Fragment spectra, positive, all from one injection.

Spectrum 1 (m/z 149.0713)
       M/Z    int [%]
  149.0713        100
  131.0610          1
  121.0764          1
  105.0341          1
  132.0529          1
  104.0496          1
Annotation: Composition C8H9N2O+; not identified further. (p = 1.00). Eluted at 2.3 min.

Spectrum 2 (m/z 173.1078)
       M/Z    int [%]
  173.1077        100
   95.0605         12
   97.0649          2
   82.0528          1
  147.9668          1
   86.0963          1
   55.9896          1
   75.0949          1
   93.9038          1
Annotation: Composition C11H13N2+; not identified further. Class: Benzene and substituted derivatives. (p = 0.98). Eluted at 2.3 min.

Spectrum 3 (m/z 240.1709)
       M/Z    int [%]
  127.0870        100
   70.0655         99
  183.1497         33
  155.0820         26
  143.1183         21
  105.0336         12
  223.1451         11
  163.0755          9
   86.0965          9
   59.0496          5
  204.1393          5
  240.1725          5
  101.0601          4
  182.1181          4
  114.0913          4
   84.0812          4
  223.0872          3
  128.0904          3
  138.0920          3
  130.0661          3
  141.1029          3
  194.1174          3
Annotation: Composition C12H22N3O2+; not identified further. (p = 0.99). Eluted at 2.3 min.

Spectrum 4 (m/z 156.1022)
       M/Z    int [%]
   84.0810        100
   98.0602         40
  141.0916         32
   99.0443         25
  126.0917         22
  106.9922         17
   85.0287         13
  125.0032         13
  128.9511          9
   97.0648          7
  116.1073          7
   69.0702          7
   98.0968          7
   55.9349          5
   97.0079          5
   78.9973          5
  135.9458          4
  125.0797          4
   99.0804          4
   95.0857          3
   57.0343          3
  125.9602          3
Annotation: Composition C8H14NO2+; not identified further. (p = 0.99). Eluted at 2.4 min.

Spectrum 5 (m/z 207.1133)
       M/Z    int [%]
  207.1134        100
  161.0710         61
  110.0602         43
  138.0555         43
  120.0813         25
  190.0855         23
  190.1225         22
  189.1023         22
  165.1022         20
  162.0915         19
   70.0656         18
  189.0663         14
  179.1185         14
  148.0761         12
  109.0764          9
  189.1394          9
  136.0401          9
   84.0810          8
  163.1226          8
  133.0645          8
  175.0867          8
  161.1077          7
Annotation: Composition C11H15N2O2+; not identified further. (p = 1.00). Eluted at 2.4 min.

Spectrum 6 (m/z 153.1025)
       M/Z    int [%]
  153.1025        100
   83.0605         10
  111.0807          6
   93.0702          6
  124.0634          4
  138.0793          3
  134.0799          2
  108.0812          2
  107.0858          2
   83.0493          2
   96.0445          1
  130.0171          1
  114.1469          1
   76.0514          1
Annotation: Composition C8H13N2O+; not identified further. (p = 0.99). Eluted at 2.3 min.

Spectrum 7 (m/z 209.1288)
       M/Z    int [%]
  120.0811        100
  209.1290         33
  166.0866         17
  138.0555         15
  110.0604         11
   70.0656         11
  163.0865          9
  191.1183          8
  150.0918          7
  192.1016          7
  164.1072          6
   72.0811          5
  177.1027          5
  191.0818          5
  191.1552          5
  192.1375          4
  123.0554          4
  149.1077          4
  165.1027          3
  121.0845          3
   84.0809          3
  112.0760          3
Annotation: Composition C11H17N2O2+; not identified further. (p = 1.00). Eluted at 2.3 min.

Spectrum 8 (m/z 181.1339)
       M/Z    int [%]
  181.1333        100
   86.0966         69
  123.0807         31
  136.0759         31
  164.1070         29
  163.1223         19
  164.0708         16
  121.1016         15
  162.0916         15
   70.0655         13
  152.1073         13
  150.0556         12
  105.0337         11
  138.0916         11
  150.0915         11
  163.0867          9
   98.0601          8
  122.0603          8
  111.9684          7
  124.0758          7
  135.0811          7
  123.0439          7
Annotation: Composition C10H17N2O+; not identified further. (p = 0.98). Eluted at 2.4 min.

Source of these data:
Organism: Homo sapiens
Mass spectrometer: Q Exactive
Preparation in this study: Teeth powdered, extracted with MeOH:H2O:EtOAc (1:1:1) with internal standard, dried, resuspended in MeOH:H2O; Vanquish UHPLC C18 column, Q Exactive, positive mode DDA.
Material: tooth crown (enamel and dentin)
Treatment: hydrogen peroxide bleaching
Method: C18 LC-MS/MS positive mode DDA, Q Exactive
Dataset: phase 3 300 human teeth samples
Keywords: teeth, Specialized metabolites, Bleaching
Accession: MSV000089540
